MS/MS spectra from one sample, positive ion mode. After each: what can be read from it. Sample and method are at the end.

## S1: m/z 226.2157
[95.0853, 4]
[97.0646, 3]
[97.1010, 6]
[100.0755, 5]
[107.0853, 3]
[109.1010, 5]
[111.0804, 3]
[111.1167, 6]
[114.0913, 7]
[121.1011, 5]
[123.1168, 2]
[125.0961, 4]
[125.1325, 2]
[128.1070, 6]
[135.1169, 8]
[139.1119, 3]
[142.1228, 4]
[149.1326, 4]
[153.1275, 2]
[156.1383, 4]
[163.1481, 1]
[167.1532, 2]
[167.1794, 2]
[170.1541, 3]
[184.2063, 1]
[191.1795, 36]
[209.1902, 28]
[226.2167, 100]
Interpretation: Composition C14H28NO+; not identified further. Class: Fatty Acyls. Confidence 0.92. Eluted at 1357 s.
Peak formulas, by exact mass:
  226.2167 C14H28NO+ precursor
  209.1902 C14H25O+ loss of NH3
  191.1795 C14H23+ loss of H2O + NH3
  184.2063 C12H26N+ loss of C2H2O
  170.1541 C10H20NO+ loss of C4H8
  167.1794 C12H23+ loss of C2H5NO
  156.1383 C9H18NO+ loss of C5H10
  153.1275 C10H17O+ loss of C4H11N
  149.1326 C11H17+ loss of C3H11NO
  142.1228 C8H16NO+ loss of C6H12
  139.1119 C9H15O+ loss of C5H13N
  128.1070 C7H14NO+ loss of C7H14
  125.1325 C9H17+
  125.0961 C8H13O+
  123.1168 C9H15+
  121.1011 C9H13+
  114.0913 C6H12NO+
  111.1167 C8H15+
  111.0804 C7H11O+
  109.1010 C8H13+
  107.0853 C8H11+
  100.0755 C5H10NO+
  97.1010 C7H13+
  97.0646 C6H9O+
  95.0853 C7H11+

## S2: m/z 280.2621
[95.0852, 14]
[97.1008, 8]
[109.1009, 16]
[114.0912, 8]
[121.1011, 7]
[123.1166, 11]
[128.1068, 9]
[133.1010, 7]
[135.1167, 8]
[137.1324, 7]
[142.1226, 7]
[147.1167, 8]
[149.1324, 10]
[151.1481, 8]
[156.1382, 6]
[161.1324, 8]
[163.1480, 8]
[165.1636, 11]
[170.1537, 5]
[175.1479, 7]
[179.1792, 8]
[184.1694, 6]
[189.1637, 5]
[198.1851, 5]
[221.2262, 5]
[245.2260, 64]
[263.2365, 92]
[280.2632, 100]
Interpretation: Composition C18H34NO+; not identified further. Confidence 1.00. Eluted at 1347 s.
Peak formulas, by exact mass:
  280.2632 C18H34NO+ precursor
  263.2365 C18H31O+ loss of NH3
  245.2260 C18H29+ loss of H2O + NH3
  221.2262 C16H29+ loss of C2H5NO
  198.1851 C12H24NO+ loss of C6H10
  184.1694 C11H22NO+ loss of C7H12
  179.1792 C13H23+
  170.1537 C10H20NO+
  165.1636 C12H21+
  163.1480 C12H19+
  156.1382 C9H18NO+
  151.1481 C11H19+
  149.1324 C11H17+
  147.1167 C11H15+
  142.1226 C8H16NO+
  137.1324 C10H17+
  135.1167 C10H15+
  133.1010 C10H13+
  128.1068 C7H14NO+
  123.1166 C9H15+
  121.1011 C9H13+
  114.0912 C6H12NO+
  109.1009 C8H13+
  97.1008 C7H13+
  95.0852 C7H11+

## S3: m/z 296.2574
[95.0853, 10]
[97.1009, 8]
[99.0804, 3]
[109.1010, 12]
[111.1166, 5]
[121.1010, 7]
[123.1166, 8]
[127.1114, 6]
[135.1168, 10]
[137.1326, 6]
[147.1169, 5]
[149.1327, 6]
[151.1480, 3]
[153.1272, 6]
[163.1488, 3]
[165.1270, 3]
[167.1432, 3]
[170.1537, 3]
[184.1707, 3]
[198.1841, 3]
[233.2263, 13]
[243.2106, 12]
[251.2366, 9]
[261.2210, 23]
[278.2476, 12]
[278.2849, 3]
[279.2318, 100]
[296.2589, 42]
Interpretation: Composition C18H34NO2+; not identified further. Confidence 0.98. Eluted at 1322 s.
Peak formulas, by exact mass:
  296.2589 C18H34NO2+ precursor
  279.2318 C18H31O2+ loss of NH3
  278.2476 C18H32NO+ loss of H2O
  261.2210 C18H29O+ loss of H2O + NH3
  251.2366 C17H31O+ loss of CH3NO
  243.2106 C18H27+ loss of 2 H2O + NH3
  233.2263 C17H29+ loss of CH5NO2
  153.1272 C10H17O+
  149.1327 C11H17+
  147.1169 C11H15+
  137.1326 C10H17+
  135.1168 C10H15+
  127.1114 C8H15O+
  123.1166 C9H15+
  121.1010 C9H13+
  111.1166 C8H15+
  109.1010 C8H13+
  97.1009 C7H13+
  95.0853 C7H11+

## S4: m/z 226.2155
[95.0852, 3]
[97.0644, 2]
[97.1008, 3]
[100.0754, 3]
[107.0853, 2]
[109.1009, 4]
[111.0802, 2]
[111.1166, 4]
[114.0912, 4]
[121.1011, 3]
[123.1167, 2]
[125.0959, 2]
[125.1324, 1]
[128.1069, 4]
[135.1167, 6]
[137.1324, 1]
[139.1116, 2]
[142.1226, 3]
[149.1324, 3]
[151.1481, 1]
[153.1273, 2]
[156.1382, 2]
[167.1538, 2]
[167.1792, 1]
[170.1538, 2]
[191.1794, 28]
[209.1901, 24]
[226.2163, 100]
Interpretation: Composition C14H28NO+; not identified further. Class: Fatty Acyls. Confidence 0.92. Eluted at 1294 s.
Peak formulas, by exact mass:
  226.2163 C14H28NO+ precursor
  209.1901 C14H25O+ loss of NH3
  191.1794 C14H23+ loss of H2O + NH3
  170.1538 C10H20NO+ loss of C4H8
  156.1382 C9H18NO+ loss of C5H10
  153.1273 C10H17O+ loss of C4H11N
  149.1324 C11H17+ loss of C3H11NO
  142.1226 C8H16NO+ loss of C6H12
  139.1116 C9H15O+ loss of C5H13N
  128.1069 C7H14NO+ loss of C7H14
  125.0959 C8H13O+
  123.1167 C9H15+
  121.1011 C9H13+
  114.0912 C6H12NO+
  111.1166 C8H15+
  111.0802 C7H11O+
  109.1009 C8H13+
  107.0853 C8H11+
  100.0754 C5H10NO+
  97.1008 C7H13+
  97.0644 C6H9O+
  95.0852 C7H11+

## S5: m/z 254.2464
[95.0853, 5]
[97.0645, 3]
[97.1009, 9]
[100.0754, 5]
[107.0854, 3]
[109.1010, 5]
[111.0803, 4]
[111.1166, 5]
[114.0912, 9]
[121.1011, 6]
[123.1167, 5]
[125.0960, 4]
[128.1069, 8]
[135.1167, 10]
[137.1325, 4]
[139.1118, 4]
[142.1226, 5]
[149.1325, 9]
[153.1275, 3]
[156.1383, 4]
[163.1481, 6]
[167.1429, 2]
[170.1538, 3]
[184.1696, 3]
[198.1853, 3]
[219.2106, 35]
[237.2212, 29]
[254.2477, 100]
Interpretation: Likely formula C16H31NO ([M+H]+, ion C16H32NO+). Confidence 0.91. Eluted at 1295 s.
Peak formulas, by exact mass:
  254.2477 C16H32NO+ precursor
  237.2212 C16H29O+ loss of NH3
  219.2106 C16H27+ loss of H2O + NH3
  198.1853 C12H24NO+ loss of C4H8
  184.1696 C11H22NO+ loss of C5H10
  170.1538 C10H20NO+ loss of C6H12
  167.1429 C11H19O+ loss of C5H13N
  156.1383 C9H18NO+ loss of C7H14
  153.1275 C10H17O+
  142.1226 C8H16NO+
  139.1118 C9H15O+
  137.1325 C10H17+
  135.1167 C10H15+
  128.1069 C7H14NO+
  125.0960 C8H13O+
  123.1167 C9H15+
  121.1011 C9H13+
  114.0912 C6H12NO+
  111.1166 C8H15+
  111.0803 C7H11O+
  109.1010 C8H13+
  107.0854 C8H11+
  100.0754 C5H10NO+
  97.1009 C7H13+
  97.0645 C6H9O+
  95.0853 C7H11+

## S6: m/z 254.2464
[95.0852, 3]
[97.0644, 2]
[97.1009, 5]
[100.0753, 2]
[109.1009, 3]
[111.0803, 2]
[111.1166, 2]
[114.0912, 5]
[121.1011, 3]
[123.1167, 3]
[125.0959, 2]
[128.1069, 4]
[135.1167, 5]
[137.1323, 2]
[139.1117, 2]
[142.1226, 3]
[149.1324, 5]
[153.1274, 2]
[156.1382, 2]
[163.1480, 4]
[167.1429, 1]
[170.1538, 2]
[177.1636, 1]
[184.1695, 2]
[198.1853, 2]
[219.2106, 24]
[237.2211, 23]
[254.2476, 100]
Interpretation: Likely formula C16H31NO ([M+H]+, ion C16H32NO+). Class: Fatty Acyls. Confidence 0.91. Eluted at 1378 s.
Peak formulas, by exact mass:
  254.2476 C16H32NO+ precursor
  237.2211 C16H29O+ loss of NH3
  219.2106 C16H27+ loss of H2O + NH3
  198.1853 C12H24NO+ loss of C4H8
  184.1695 C11H22NO+ loss of C5H10
  177.1636 C13H21+ loss of C3H11NO
  170.1538 C10H20NO+ loss of C6H12
  167.1429 C11H19O+ loss of C5H13N
  156.1382 C9H18NO+ loss of C7H14
  153.1274 C10H17O+
  142.1226 C8H16NO+
  139.1117 C9H15O+
  137.1323 C10H17+
  135.1167 C10H15+
  128.1069 C7H14NO+
  125.0959 C8H13O+
  123.1167 C9H15+
  121.1011 C9H13+
  114.0912 C6H12NO+
  111.1166 C8H15+
  111.0803 C7H11O+
  109.1009 C8H13+
  100.0753 C5H10NO+
  97.1009 C7H13+
  97.0644 C6H9O+
  95.0852 C7H11+

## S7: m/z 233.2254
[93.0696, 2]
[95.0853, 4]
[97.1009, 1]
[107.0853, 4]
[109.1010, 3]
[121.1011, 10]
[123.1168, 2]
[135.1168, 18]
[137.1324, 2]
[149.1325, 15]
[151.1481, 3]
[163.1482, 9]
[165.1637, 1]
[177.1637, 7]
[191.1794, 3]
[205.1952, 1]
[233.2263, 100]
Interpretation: Composition C17H29+; not identified further. Confidence 1.00. Eluted at 1329 s.
Peak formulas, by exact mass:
  233.2263 C17H29+ precursor
  205.1952 C15H25+ loss of C2H4
  191.1794 C14H23+ loss of C3H6
  177.1637 C13H21+ loss of C4H8
  165.1637 C12H21+ loss of C5H8
  163.1482 C12H19+ loss of C5H10
  151.1481 C11H19+ loss of C6H10
  149.1325 C11H17+ loss of C6H12
  137.1324 C10H17+ loss of C7H12
  135.1168 C10H15+ loss of C7H14
  123.1168 C9H15+
  121.1011 C9H13+
  109.1010 C8H13+
  107.0853 C8H11+
  97.1009 C7H13+
  95.0853 C7H11+
  93.0696 C7H9+

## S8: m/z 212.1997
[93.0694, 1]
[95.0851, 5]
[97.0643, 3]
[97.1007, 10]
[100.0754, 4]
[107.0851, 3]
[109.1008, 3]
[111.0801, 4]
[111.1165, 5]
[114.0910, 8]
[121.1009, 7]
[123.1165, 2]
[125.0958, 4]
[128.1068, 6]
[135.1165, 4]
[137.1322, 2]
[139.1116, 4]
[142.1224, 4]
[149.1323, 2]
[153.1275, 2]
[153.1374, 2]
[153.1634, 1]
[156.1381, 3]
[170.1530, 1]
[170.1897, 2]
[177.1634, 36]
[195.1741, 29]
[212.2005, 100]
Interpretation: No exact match. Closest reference: delta-Tridecalactone, CCCCCCCCC1CCCC(=O)O1 ([M+H]+ 213.1849), shifted by -0.9840 (+HN -O). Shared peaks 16, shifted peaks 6. So [M+H]+ of C13H25NO. Suggests O replaced by NH (such as acid to amide). Treat the relationship as a lead only. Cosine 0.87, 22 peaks. Eluted at 1359 s.
Peak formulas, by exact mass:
  212.2005 C13H26NO+ precursor
  195.1741 C13H23O+ loss of NH3
  177.1634 C13H21+ loss of H2O + NH3
  170.1530 C10H20NO+ loss of C3H6
  156.1381 C9H18NO+ loss of C4H8
  153.1275 C10H17O+ loss of C3H9N
  149.1323 C11H17+ loss of C2H9NO
  142.1224 C8H16NO+ loss of C5H10
  139.1116 C9H15O+ loss of C4H11N
  137.1322 C10H17+ loss of C3H9NO
  135.1165 C10H15+ loss of C3H11NO
  128.1068 C7H14NO+ loss of C6H12
  125.0958 C8H13O+ loss of C5H13N
  123.1165 C9H15+ loss of C4H11NO
  114.0910 C6H12NO+ loss of C7H14
  111.1165 C8H15+
  109.1008 C8H13+
  107.0851 C8H11+
  100.0754 C5H10NO+
  97.1007 C7H13+
  95.0851 C7H11+

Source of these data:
Source: Homo sapiens
MS platform: LTQ Orbitrap Velos
Study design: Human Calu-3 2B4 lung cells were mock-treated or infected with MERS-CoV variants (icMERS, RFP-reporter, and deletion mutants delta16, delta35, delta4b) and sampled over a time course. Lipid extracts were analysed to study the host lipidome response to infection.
Run details: time: 7 hours; material: Calu-3 2B4 cells; treatment: MERS-CoV delta35 mutant infection; method: lipidomics, positive mode
Title: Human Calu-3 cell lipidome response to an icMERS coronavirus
